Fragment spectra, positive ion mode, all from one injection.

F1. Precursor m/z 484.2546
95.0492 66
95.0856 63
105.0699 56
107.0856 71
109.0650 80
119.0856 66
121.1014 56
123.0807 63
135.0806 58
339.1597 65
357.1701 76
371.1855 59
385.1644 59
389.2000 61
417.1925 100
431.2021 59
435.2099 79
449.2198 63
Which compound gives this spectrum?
C24H38NO9+; most likely C24H34O9 as [M+NH4]+. No structure assigned. Confidence 0.96. Eluted at 522 s.

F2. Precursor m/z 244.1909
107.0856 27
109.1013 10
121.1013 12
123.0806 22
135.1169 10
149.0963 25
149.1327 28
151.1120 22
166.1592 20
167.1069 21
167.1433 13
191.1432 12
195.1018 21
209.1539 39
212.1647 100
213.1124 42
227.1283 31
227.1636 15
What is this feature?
Assigned ions: 212.1647 C12H22NO2+, 209.1539 C13H21O2+, 149.1327 C11H17+, 107.0856 C8H11+. Composition C13H26NO3+; not identified further. Confidence 1.00. Eluted at 509 s.

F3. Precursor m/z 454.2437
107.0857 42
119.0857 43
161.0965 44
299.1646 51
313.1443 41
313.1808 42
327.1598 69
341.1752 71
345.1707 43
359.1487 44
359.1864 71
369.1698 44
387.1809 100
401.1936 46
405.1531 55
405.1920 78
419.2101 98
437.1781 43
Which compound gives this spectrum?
C23H36NO8+; most likely C23H32O8 as [M+NH4]+. No structure assigned. Confidence 0.97. Eluted at 513 s.

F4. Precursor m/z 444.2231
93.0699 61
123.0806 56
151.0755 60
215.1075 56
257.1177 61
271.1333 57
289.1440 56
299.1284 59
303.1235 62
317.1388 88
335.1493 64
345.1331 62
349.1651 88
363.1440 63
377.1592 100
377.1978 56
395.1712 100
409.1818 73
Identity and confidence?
C21H34NO9+; most likely C21H30O9 as [M+NH4]+. No structure assigned. Confidence 0.95. Eluted at 499 s.

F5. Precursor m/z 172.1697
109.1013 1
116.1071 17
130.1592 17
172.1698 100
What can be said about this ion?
C10H22NO+; most likely C10H21NO as [M+H]+. No structure assigned. Confidence 0.98. Eluted at 515 s.
Possible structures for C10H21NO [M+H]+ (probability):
N,N-Dibutylacetamide, CCCCN(CCCC)C(C)=O 17%
none of these 83%

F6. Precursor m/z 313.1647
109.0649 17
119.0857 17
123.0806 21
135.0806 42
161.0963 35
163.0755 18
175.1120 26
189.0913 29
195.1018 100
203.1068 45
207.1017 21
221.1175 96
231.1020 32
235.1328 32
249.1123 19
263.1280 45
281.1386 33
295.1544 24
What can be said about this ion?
C16H25O6+; most likely C16H24O6 as [M+H]+. No structure assigned. Confidence 0.97. Eluted at 505 s.

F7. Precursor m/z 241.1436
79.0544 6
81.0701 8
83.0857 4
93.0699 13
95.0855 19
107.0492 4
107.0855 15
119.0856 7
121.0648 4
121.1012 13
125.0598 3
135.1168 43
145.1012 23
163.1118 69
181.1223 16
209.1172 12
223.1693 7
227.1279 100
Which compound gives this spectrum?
Composition C13H21O4+; not identified further. Confidence 1.00. Eluted at 524 s.

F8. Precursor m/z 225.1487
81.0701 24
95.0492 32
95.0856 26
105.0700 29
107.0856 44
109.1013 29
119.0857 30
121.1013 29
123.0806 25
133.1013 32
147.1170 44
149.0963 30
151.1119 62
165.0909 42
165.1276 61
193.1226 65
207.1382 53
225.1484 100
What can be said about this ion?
C13H21O3+; most likely C13H20O3 as [M+H]+. No structure assigned. Confidence 0.99. Eluted at 526 s.

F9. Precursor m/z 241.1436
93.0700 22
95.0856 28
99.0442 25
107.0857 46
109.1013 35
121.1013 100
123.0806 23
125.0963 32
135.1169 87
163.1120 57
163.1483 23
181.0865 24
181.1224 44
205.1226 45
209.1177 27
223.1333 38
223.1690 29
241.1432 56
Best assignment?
C13H21O4+; most likely C13H20O4 as [M+H]+. No structure assigned. Confidence 0.94. Eluted at 513 s.

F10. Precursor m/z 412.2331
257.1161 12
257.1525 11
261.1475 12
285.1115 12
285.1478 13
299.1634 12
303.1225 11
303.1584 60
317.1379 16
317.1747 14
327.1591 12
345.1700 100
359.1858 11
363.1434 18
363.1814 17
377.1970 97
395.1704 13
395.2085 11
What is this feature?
Assigned ions: 377.1970 C21H29O6+, 345.1700 C20H25O5+. C21H34NO7+; most likely C21H30O7 as [M+NH4]+. No structure assigned. Confidence 0.97. Eluted at 503 s.

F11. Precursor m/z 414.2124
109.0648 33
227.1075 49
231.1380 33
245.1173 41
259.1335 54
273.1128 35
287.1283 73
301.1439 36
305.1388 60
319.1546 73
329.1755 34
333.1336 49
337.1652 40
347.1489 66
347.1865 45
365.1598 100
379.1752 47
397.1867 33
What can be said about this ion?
C20H32NO8+; most likely C20H28O8 as [M+NH4]+. No structure assigned. Confidence 0.98. Eluted at 515 s.

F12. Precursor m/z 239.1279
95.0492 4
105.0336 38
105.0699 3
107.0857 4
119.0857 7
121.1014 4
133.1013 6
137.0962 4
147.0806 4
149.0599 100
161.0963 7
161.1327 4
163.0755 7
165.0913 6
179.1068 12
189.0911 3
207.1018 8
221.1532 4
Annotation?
Peaks explained: 149.0599 C9H9O2+, 105.0336 C7H5O+. C13H19O4+; most likely C13H18O4 as [M+H]+. No structure assigned. Confidence 0.95. Eluted at 515 s.

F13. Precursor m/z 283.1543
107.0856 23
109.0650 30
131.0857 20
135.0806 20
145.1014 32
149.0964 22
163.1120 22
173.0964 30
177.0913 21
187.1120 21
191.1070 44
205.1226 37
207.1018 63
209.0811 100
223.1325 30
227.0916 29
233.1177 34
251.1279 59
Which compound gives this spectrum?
Composition C15H23O5+; not identified further. Confidence 1.00. Eluted at 508 s.

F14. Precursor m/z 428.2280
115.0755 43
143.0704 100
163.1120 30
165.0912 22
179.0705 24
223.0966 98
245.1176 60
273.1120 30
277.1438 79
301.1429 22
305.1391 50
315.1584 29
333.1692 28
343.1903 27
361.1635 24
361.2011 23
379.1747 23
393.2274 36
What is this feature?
C21H34NO8+; most likely C21H30O8 as [M+NH4]+. No structure assigned. Confidence 0.95. Eluted at 504 s.

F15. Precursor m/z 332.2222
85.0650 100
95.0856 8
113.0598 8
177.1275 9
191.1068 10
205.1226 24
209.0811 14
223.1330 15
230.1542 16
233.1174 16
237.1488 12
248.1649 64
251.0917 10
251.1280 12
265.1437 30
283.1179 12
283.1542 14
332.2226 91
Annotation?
Assigned ions: 248.1649 C15H22NO2+, 85.0650 C5H9O+. Composition C20H30NO3+; not identified further. Confidence 1.00. Eluted at 511 s.

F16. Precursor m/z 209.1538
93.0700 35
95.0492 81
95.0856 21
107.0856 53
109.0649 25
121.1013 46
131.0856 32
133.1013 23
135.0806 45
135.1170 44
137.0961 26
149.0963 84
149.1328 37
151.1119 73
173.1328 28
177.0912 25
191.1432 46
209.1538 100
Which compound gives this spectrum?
Peaks explained: 191.1432 C13H19O+, 151.1119 C10H15O+, 149.0963 C10H13O+, 121.1013 C9H13+, 107.0856 C8H11+, 95.0492 C6H7O+. Composition C13H21O2+; not identified further. Confidence 1.00. Eluted at 516 s.

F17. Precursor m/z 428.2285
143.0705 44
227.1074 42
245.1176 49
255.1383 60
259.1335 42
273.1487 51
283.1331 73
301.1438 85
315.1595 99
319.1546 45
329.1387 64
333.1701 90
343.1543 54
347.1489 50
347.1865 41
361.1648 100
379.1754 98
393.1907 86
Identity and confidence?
Main product ions: 393.1907 C21H29O7+, 379.1754 C20H27O7+, 361.1648 C20H25O6+, 333.1701 C19H25O5+, 315.1595 C19H23O4+, 301.1438 C18H21O4+. C21H34NO8+; most likely C21H30O8 as [M+NH4]+. No structure assigned. Confidence 0.96. Eluted at 510 s.

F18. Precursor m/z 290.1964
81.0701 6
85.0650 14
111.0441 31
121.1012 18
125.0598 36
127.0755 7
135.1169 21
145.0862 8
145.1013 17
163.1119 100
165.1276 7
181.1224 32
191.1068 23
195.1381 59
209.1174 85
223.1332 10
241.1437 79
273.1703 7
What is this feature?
Composition C14H28NO5+; not identified further. Confidence 1.00. Eluted at 520 s.

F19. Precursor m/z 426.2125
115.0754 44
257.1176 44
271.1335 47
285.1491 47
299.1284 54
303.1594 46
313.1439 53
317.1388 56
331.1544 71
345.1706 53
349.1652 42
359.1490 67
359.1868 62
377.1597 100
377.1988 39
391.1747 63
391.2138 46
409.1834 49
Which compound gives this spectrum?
Main product ions: 377.1597 C20H25O7+, 359.1490 C20H23O6+, 331.1544 C19H23O5+. C21H32NO8+; most likely C21H28O8 as [M+NH4]+. No structure assigned. Confidence 0.98. Eluted at 513 s.

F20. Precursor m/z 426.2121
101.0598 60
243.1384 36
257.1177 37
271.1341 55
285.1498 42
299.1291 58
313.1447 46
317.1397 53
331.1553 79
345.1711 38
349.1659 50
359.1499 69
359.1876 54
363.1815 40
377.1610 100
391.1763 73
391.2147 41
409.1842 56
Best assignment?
Peaks explained: 391.1763 C21H27O7+, 377.1610 C20H25O7+, 359.1499 C20H23O6+, 331.1553 C19H23O5+. Composition C21H32NO8+; not identified further. Confidence 1.00. Eluted at 498 s.

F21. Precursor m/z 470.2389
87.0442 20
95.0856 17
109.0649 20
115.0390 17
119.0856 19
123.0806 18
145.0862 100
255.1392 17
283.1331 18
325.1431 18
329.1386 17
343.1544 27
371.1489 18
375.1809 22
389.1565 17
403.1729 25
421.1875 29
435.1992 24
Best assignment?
Assigned ions: 375.1809 C21H27O6+, 343.1544 C20H23O5+, 145.0862 C7H13O3+, 87.0442 C4H7O2+. C23H36NO9+; most likely C23H32O9 as [M+NH4]+. No structure assigned. Confidence 0.96. Eluted at 518 s.

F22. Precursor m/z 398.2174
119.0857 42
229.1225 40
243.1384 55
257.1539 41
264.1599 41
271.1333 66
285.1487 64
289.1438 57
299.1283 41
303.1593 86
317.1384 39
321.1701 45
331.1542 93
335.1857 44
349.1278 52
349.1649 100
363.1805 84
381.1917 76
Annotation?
Composition C20H32NO7+; not identified further. Confidence 1.00. Eluted at 498 s.

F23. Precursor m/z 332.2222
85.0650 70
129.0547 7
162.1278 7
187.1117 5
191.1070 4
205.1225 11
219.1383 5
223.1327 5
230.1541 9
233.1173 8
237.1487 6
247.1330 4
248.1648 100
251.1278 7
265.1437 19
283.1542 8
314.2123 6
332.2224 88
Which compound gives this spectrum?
Main product ions: 248.1648 C15H22NO2+, 85.0650 C5H9O+. Composition C20H30NO3+; not identified further. Confidence 1.00. Eluted at 517 s.

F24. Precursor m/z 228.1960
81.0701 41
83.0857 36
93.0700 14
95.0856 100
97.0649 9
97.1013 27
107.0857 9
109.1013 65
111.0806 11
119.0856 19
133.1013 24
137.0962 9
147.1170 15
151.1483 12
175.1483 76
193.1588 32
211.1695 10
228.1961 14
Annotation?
Assigned ions: 175.1483 C13H19+, 95.0856 C7H11+. Composition C13H26NO2+; not identified further. Confidence 1.00. Eluted at 495 s.

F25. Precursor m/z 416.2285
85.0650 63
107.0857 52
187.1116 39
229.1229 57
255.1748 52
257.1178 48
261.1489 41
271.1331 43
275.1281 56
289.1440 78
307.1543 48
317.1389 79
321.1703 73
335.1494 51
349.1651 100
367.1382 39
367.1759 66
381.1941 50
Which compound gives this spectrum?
C20H34NO8+; most likely C20H30O8 as [M+NH4]+. No structure assigned. Confidence 0.96. Eluted at 510 s.

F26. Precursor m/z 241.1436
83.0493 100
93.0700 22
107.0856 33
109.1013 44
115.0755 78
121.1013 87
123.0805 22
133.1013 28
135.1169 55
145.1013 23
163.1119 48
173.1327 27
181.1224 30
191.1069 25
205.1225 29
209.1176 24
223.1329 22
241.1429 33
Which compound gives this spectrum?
Fragment formulas: 163.1119 C11H15O+, 135.1169 C10H15+, 121.1013 C9H13+, 115.0755 C6H11O2+, 109.1013 C8H13+, 83.0493 C5H7O+. C13H21O4+; most likely C13H20O4 as [M+H]+. No structure assigned. Confidence 0.72. Eluted at 496 s.

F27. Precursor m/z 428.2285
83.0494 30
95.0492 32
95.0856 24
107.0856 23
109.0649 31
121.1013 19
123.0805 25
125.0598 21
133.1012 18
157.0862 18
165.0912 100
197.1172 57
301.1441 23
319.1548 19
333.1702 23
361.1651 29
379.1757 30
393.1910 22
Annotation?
Main product ions: 197.1172 C11H17O3+, 165.0912 C10H13O2+, 95.0492 C6H7O+. C21H34NO8+; most likely C21H30O8 as [M+NH4]+. No structure assigned. Confidence 0.97. Eluted at 522 s.

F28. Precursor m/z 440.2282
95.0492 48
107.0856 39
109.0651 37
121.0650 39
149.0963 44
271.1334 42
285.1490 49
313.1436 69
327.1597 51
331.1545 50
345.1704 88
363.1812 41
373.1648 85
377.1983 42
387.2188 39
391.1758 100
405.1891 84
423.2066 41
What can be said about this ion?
Fragments: 391.1758 C21H27O7+, 373.1648 C21H25O6+, 345.1704 C20H25O5+. C22H34NO8+; most likely C22H30O8 as [M+NH4]+. No structure assigned. Confidence 0.94. Eluted at 506 s.

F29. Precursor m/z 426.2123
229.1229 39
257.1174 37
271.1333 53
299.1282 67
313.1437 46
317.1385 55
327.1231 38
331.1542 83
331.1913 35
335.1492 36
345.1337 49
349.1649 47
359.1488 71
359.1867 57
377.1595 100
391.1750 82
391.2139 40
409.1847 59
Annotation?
C21H32NO8+; most likely C21H28O8 as [M+NH4]+. No structure assigned. Confidence 0.98. Eluted at 505 s.

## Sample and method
Acquired on: Q Exactive
Study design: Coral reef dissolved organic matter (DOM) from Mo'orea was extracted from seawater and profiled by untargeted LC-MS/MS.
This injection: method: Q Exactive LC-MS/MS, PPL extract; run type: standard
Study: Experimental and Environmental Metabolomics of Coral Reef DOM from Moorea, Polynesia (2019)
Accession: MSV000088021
